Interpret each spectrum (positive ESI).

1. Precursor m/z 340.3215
57.0706 95 C4H9+
71.0860 103 C5H11+
72.0812 78 C4H10N+
75.0777 52
81.0702 77 C6H9+
83.0859 98 C6H11+
85.0764 53
95.0858 66 C7H11+
102.0915 999 C5H12NO+
103.0947 70
115.9847 49
121.1285 59
124.0910 50
167.8698 60
214.0648 57
273.8496 49
299.1122 61
340.3222 209 precursor
Composition C21H42NO2+; not identified further. Confidence 1.00. Elutes at 7.1 min.

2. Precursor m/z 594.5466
57.0704 254 C4H9+
67.0546 199 C5H7+
69.0703 432 C5H9+
71.0859 223 C5H11+
81.0701 454 C6H9+
83.0857 511 C6H11+
95.0857 485 C7H11+
97.1014 510 C7H13+
107.0857 199 C8H11+
109.1014 319 C8H13+
111.1171 245 C8H15+
121.1015 397 C9H13+
135.1173 468 C10H15+
149.1329 404 C11H17+
163.1484 260 C12H19+
247.2424 801 C18H31+
265.2530 999 C18H33O+
297.2792 852 C19H37O2+
Likely formula C37H68O4 ([M+NH4]+, ion C37H72NO4+). Confidence 0.99. Elutes at 7.7 min.
Ranked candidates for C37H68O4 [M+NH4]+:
methyl (Z,12R)-12-[(Z)-octadec-9-enoyl]oxyoctadec-9-enoate, CCCCCCCCC=CCCCCCCCC(=O)OC(CC=CCCCCCCCC(=O)OC)CCCCCC (0.09)
[(Z)-octadec-9-enoyl]oxymethyl (Z)-octadec-9-enoate, CCCCCCCCC=CCCCCCCCC(=O)OCOC(=O)CCCCCCCC=CCCCCCCCC (0.03)
something else (0.88)

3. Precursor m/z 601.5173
84.0893 53
88.8815 54
91.8875 88
103.9538 52
109.1014 62 C8H13+
121.0680 49
133.1012 65 C10H13+
278.2137 59
305.2453 135 C18H34NaO2+
319.2613 279 C19H36NaO2+
320.2639 71
430.4597 59
512.1851 53
601.5177 999 precursor
Likely formula C37H70O4 ([M+Na]+, ion C37H70NaO4+). Likely class: Fatty Acyls. Another ion of the same compound would help confirm this. Confidence 0.92. Elutes at 8.1 min.

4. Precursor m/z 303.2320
67.0546 46 C5H7+
69.0704 45 C5H9+
81.0337 91 C5H5O+
90.9767 47
91.0544 42 C7H7+
95.0857 44 C7H11+
247.1696 999 C16H23O2+ (C4H8 lost)
248.1730 199
303.2323 217 precursor
Composition C20H31O2+; not identified further. Confidence 1.00. Elutes at 6.8 min.

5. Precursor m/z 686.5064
87.0443 306 C4H7O2+
89.0599 796 C4H9O2+
103.0392 999 C4H7O3+
104.0426 71
131.0709 129 C6H11O3+
133.0863 441 C6H13O3+
147.0656 106 C6H11O4+
175.0969 59 C8H15O4+
177.1125 97 C8H17O4+
473.2598 59 C20H41O12+
Likely formula C34H68O12 ([M+NH4]+, ion C34H72NO12+). Likely class: Carboxylic acids and derivatives. Confidence 0.98. Elutes at 6.4 min.
Ranked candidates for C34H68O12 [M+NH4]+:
CCCCCCCCCCCCCCOCCOCCOCCOCCOCCOCCOCCOCCOCCOCC(=O)O (0.11)
CCCCCCCCCCOCCOCCOCCOCCOCCOCCOCCOCCOCCOCC(=O)OC(C)(C)C (0.07)
CCCCCCCCCCCCCCOC(=O)COCCOCCOCCOCCOCCOCCOCCOCCOCCO (in silico) (0.05)
something else (0.77)

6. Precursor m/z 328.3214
55.0548 44 C4H7+
72.0812 240 C4H10N+
81.0701 108 C6H9+
90.0915 999 C4H12NO+
95.0857 74 C7H11+
109.1015 63 C8H13+
121.1014 44
124.0874 40
207.1245 64
261.2214 58
279.2321 147
280.2358 51
328.3217 142 precursor
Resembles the [M+H]+ spectrum of Palmitoylethanolamide (CCCCCCCCCCCCCCCC(=O)NCCO, m/z 300.2897); the precursor differs by +C2H4. That gives C20H41NO2 ([M+H]+). Treat the relationship as a lead only. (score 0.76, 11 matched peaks). Elutes at 6.5 min.

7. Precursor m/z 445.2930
81.0337 46 C5H5O+
81.0702 36 C6H9+
83.0106 66 C2H4NaO2+
83.0857 23 C6H11+
85.1015 17 C6H13+
90.9767 19
91.8888 18
95.0858 30 C7H11+
97.0650 25 C6H9O+
97.1013 24 C7H13+
109.1011 15 C8H13+
121.1016 15 C9H13+
161.1314 17
299.3032 17
385.2715 145 C23H38NaO3+ (C2H4O2 lost)
386.2751 41
426.9221 17
445.2928 999 precursor
Likely formula C25H42O5 ([M+Na]+, ion C25H42NaO5+). Confidence 0.94. Elutes at 7.1 min.
Ranked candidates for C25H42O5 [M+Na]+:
CCCCCC=CCC=CCCCCCCCC(=O)CC(COC(C)=O)OC(C)=O (0.28)
CCCCCCCC=CCCCCCCCC=C1CC(CO)(COC(C)=O)OC1=O (0.08)
something else (0.64)

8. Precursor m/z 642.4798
59.0498 88 C3H7O+
87.0443 250 C4H7O2+
89.0599 657 C4H9O2+
91.8876 48
103.0392 999 C4H7O3+
104.0427 43
131.0707 147 C6H11O3+
133.0863 402 C6H13O3+
147.0658 116 C6H11O4+
175.0971 52 C8H15O4+
177.1128 106 C8H17O4+
429.2344 82 C18H37O11+
Likely formula C32H64O11 ([M+NH4]+, ion C32H68NO11+). Confidence 0.97. Elutes at 6.5 min.
Ranked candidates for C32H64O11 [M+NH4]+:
CCCCCCCCCCCCCCOC(=O)COCCOCCOCCOCCOCCOCCOCCOCCO (in silico) (0.10)
CCCCCCCCCCOCCOCCOCCOCCOCCOCCOCCOCCOCC(=O)OC(C)(C)C (0.04)
something else (0.86)

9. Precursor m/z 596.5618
57.0704 207 C4H9+
69.0703 319 C5H9+
71.0859 169 C5H11+
81.0701 336 C6H9+
83.0858 330 C6H11+
95.0857 360 C7H11+
97.1014 308 C7H13+
109.1015 229 C8H13+
121.1016 383 C9H13+
123.1171 173 C9H15+
135.1173 447 C10H15+
149.1329 339 C11H17+
163.1483 215 C12H19+
247.2424 877 C18H31+
248.2459 207
265.2529 999 C18H33O+
266.2563 215
297.2792 852 C19H37O2+
Likely formula C37H70O4 ([M+NH4]+, ion C37H74NO4+). Likely class: Fatty Acyls. Confidence 0.99. Elutes at 8.1 min.

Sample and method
Species: Homo sapiens
Mass spectrometer: Q Exactive
Preparation in this study: Feces extracted with methanol-water (1:1), sulfadimethoxine internal standard; reverse phase C18 LC, Q Exactive, electrospray positive mode.
Treatment: vegan diet
Material form: lyophilized
Method: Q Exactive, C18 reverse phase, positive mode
Extract: methanol-water (1:1)
Material: feces
Study: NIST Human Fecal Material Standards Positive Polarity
